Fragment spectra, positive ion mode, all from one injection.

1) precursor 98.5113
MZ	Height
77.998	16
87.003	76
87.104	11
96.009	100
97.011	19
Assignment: Unassigned. Retention 674 s.

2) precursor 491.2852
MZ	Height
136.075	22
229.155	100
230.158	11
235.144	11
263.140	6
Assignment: Ion C25H39N4O6+, likely [M+H]+ of C25H38N4O6; structure open. (p = 0.98). Retention 155 s.
Peaks:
235.144: C13H19N2O2+
229.155: C11H21N2O3+
136.075: C8H10NO+
Ranked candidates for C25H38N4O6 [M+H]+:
tyrosyl-l-valyl-l-prolyl-l-leucine, CC(C)CC(NC(=O)C1CCCN1C(=O)C(NC(=O)C(N)Cc1ccc(O)cc1)C(C)C)C(=O)O: 0.46
CCC(C)C(NC(=O)C1CCCN1C(=O)C(NC(=O)C(N)Cc1ccc(O)cc1)C(C)C)C(=O)O (in silico): 0.09
other: 0.45

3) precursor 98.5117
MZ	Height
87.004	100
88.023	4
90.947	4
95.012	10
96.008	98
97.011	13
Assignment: Unassigned. Retention 605 s.

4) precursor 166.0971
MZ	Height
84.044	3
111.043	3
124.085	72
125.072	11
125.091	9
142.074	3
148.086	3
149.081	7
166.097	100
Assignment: Ion C8H12N3O+, likely [M+H]+ of C8H11N3O; structure open. Class: Organonitrogen compounds. (p = 0.97). Retention 491 s.
Peaks:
166.097: precursor
148.086: C8H10N3+ loss of H2O
125.072: C6H9N2O+ loss of C2H3N
124.085: C6H10N3+ loss of C2H2O
84.044: C4H6NO+ loss of C4H6N2
Ranked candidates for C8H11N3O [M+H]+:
N-(4,6-dimethylpyrimidin-2-yl)acetamide, CC(=O)Nc1nc(C)cc(C)n1: 0.05
N-(2,5-dimethylpyrimidin-4-yl)acetamide, CC(=O)Nc1nc(C)ncc1C (in silico): 0.05
other: 0.90

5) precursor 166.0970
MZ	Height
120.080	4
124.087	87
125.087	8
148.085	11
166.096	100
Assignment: Ion C8H12N3O+, likely [M+H]+ of C8H11N3O; structure open. (p = 0.98). Retention 426 s.
Peaks:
166.096: precursor
148.085: C8H10N3+ loss of H2O
124.087: C6H10N3+ loss of C2H2O

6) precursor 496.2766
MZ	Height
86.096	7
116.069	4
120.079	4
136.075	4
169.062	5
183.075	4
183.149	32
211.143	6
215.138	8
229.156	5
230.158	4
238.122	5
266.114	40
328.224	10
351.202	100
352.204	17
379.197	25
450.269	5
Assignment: Ion C23H38N5O7+, likely [M+H]+ of C23H37N5O7; structure open. (p = 0.96). Retention 155 s.
Peaks:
450.269: C22H36N5O5+ loss of CH2O2
379.197: C18H27N4O5+
238.122: C16H16NO+
229.156: C11H21N2O3+
215.138: C10H19N2O3+
211.143: C11H19N2O2+
183.149: C10H19N2O+
183.075: C8H11N2O3+
136.075: C8H10NO+
120.079: C8H10N+
116.069: C5H10NO2+
86.096: C5H12N+
Ranked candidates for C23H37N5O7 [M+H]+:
CCC(C)C(NC(=O)C1CCCN1C(=O)CNC(=O)C1CCC(=O)N1)C(=O)NC(C(=O)O)C(C)C (in silico): 0.15
CC(C)CC(NC(=O)C1CCCN1C(=O)CNC(=O)C1CCC(=O)N1)C(=O)NC(C(=O)O)C(C)C (in silico): 0.04
other: 0.81

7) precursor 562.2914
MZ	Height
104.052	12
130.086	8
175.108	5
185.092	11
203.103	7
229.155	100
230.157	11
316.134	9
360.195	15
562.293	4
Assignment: Ion C24H44N5O8S+, likely [M+H]+ of C24H43N5O8S; structure open. (p = 0.91). Retention 152 s.
Peaks:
562.293: precursor
316.134: C13H22N3O4S+
229.155: C11H21N2O3+
203.103: C8H15N2O4+
185.092: C8H13N2O3+
175.108: C7H15N2O3+
130.086: C6H12NO2+
104.052: C4H10NS+

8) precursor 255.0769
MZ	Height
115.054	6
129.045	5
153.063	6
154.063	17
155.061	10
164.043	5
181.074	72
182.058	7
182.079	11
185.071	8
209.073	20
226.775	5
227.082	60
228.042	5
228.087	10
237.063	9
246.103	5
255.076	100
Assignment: Ion C14H11N2O3+, likely [M+H]+ of C14H10N2O3; structure open. (p = 0.95). Retention 190 s.
Peaks:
255.076: precursor
237.063: C14H9N2O2+ loss of H2O
227.082: C13H11N2O2+ loss of CO
185.071: C11H9N2O+ loss of C3H2O2
181.074: C12H9N2+ loss of C2H2O3
155.061: C10H7N2+
129.045: C8H5N2+
115.054: C9H7+
Ranked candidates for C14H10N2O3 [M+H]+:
9H-Pyrido(3,4-b)indole-3-carboxylic acid, 1-acetyl-, CC(=O)c1nc(C(=O)O)cc2c1[nH]c1ccccc12: 0.15
O=C(O)c1cc2c([nH]c3ccccc32)c(C=CO)n1 (in silico): 0.10
other: 0.75

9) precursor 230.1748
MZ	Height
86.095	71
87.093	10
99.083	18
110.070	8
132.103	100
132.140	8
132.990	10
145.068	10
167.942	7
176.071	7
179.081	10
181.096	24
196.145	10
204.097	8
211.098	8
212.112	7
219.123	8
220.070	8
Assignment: Ion C12H24NO3+, likely [M+H]+ of C12H23NO3; structure open. Class: Carboxylic acids and derivatives. (p = 0.92). Retention 194 s.
Peaks:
132.140: C7H18NO+ loss of C5H6O2
132.103: C6H14NO2+ loss of C6H10O
86.095: C5H12N+

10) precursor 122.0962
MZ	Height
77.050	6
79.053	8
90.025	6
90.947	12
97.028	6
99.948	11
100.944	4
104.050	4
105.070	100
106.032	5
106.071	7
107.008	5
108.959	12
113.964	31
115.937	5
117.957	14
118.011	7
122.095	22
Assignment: Composition C8H12N+; not identified further. (p = 0.98). Retention 762 s.
Peaks:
122.095: precursor
105.070: C8H9+ loss of NH3
79.053: C6H7+ loss of C2H5N

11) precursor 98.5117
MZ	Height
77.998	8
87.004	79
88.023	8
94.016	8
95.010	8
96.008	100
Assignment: Not annotated. Retention 644 s.

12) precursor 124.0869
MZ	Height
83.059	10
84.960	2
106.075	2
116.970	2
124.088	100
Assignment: Composition C6H10N3+; not identified further. (p = 0.96). Retention 370 s.
Peaks:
124.088: precursor
83.059: C4H7N2+ loss of C2H3N

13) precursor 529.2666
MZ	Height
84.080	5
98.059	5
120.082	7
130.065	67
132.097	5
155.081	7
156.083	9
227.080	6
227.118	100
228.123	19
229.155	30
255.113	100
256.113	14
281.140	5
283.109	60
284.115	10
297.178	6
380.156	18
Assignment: Composition C27H37N4O7+; not identified further. Another ion of the same compound would help confirm this. (p = 0.94). Retention 182 s.
Peaks:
255.113: C15H15N2O2+
229.155: C11H21N2O3+
227.118: C14H15N2O+
227.080: C13H11N2O2+
155.081: C7H11N2O2+
130.065: C9H8N+
120.082: C8H10N+
98.059: C5H8NO+
84.080: C5H10N+

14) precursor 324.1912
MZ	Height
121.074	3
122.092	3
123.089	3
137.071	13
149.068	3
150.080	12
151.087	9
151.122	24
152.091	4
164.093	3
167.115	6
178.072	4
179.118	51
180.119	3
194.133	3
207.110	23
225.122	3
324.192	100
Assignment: Ion C16H26N3O4+, likely [M+H]+ of C16H25N3O4; structure open. (p = 0.96). Retention 180 s.
Peaks:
324.192: precursor
225.122: C11H17N2O3+ loss of C5H9NO
179.118: C10H15N2O+
151.122: C9H15N2+
151.087: C8H11N2O+
137.071: C7H9N2O+
122.092: C3H12N3O2+

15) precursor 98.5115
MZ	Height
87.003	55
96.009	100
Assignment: No annotation. Retention 754 s.

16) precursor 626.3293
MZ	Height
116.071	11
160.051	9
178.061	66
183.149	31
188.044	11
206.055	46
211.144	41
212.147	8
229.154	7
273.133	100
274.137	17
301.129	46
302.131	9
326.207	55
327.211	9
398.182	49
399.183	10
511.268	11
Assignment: Ion C31H44N7O7+, likely [M+H]+ of C31H43N7O7; structure open. (p = 0.96). Retention 188 s.
Peaks:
398.182: C20H24N5O4+
229.154: C11H21N2O3+
211.144: C11H19N2O2+
206.055: C9H8N3O3+
183.149: C10H19N2O+
178.061: C8H8N3O2+
160.051: C8H6N3O+
116.071: C5H10NO2+

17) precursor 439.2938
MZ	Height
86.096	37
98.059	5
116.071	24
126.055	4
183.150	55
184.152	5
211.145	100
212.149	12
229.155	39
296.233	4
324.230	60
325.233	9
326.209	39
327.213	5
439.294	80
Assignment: Ion C22H39N4O5+, likely [M+H]+ of C22H38N4O5; structure open. (p = 0.99). Retention 156 s.
Peaks:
439.294: precursor
229.155: C11H21N2O3+
211.145: C11H19N2O2+
183.150: C10H19N2O+
126.055: C6H8NO2+
116.071: C5H10NO2+
98.059: C5H8NO+
86.096: C5H12N+
Ranked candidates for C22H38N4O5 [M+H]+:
CC(C)CC(N)C(=O)N1CCCC1C(=O)NC(CC(C)C)C(=O)N1CCCC1C(=O)O (in silico): 0.07
CCC(C)C(N)C(=O)N1CCCC1C(=O)NC(CC(C)C)C(=O)N1CCCC1C(=O)O (in silico): 0.04
CCC(C)C(NC(=O)C1CCCN1C(=O)C(N)CC(C)C)C(=O)N1CCCC1C(=O)O (in silico): 0.03
other: 0.86

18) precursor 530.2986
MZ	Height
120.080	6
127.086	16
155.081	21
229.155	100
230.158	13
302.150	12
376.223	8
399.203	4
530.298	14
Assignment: Ion C27H40N5O6+, likely [M+H]+ of C27H39N5O6; structure open. (p = 0.98). Retention 162 s.
Peaks:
530.298: precursor
302.150: C16H20N3O3+
229.155: C11H21N2O3+
155.081: C7H11N2O2+
127.086: C6H11N2O+
120.080: C8H10N+
Ranked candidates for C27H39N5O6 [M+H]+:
CCC(C)C(NC(=O)C1CCCN1C(=O)C(Cc1ccccc1)NC(=O)C1CCCN1C(=O)CN)C(=O)O: 0.49
CC(C)CC(NC(=O)C1CCCN1C(=O)C(Cc1ccccc1)NC(=O)C1CCCN1C(=O)CN)C(=O)O: 0.21
other: 0.30

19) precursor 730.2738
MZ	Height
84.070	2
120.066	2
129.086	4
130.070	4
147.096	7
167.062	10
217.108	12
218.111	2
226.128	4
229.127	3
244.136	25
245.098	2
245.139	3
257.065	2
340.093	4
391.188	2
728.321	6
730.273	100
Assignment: Unknown. Retention 157 s.

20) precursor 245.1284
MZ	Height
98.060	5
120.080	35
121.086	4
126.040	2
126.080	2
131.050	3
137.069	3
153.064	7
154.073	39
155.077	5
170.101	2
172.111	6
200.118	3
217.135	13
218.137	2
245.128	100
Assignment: Composition C14H17N2O2+; not identified further. Class: Carboxylic acids and derivatives. (p = 1.00). Retention 154 s.
Peaks:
245.128: precursor
217.135: C13H17N2O+ loss of CO
172.111: C12H14N+ loss of C2H3NO2
153.064: C7H9N2O2+ loss of C7H8
137.069: C7H9N2O+
131.050: C9H7O+
120.080: C8H10N+
98.060: C5H8NO+

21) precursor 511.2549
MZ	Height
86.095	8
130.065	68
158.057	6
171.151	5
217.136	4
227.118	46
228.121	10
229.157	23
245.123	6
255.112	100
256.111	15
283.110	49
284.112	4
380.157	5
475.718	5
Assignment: Ion C27H35N4O6+, likely [M+H]+ of C27H34N4O6; structure open. (p = 0.92). Retention 182 s.
Peaks:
380.157: C21H22N3O4+
283.110: C16H15N2O3+
256.111: C19H14N+
255.112: C15H15N2O2+
245.123: C9H17N4O4+
229.157: C16H21O+
227.118: C14H15N2O+
130.065: C9H8N+
86.095: C5H12N+

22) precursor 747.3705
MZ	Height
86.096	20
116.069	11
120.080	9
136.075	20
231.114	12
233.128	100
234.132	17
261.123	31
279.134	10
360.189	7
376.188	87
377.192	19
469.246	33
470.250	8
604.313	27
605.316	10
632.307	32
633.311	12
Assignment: Ion C39H51N6O9+, likely [M+H]+ of C39H50N6O9; structure open. (p = 0.96). Retention 175 s.
Peaks:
632.307: C34H42N5O7+
261.123: C14H17N2O3+
233.128: C13H17N2O2+
136.075: C8H10NO+
120.080: C8H10N+
86.096: C5H12N+
Ranked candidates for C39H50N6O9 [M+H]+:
CC(C)CC(NC(=O)C(Cc1ccccc1)NC(=O)C1CCC(=O)N1)C(=O)N1CCCC1C(=O)NC(Cc1ccc(O)cc1)C(=O)N1CCCC1C(=O)O (in silico): 0.18
other: 0.82

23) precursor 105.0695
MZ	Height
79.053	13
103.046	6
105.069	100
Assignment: Composition C8H9+; not identified further. (p = 1.00). Retention 213 s.
Peaks:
105.069: precursor
79.053: C6H7+ loss of C2H2

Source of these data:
Sample origin: Escherichia coli
Mass spectrometer: maXis 4G
Extract: solid-phase extraction, methanol eluate
Material: culture supernatant
Medium: tryptic soy broth
Dataset: AMG Bloom Attack
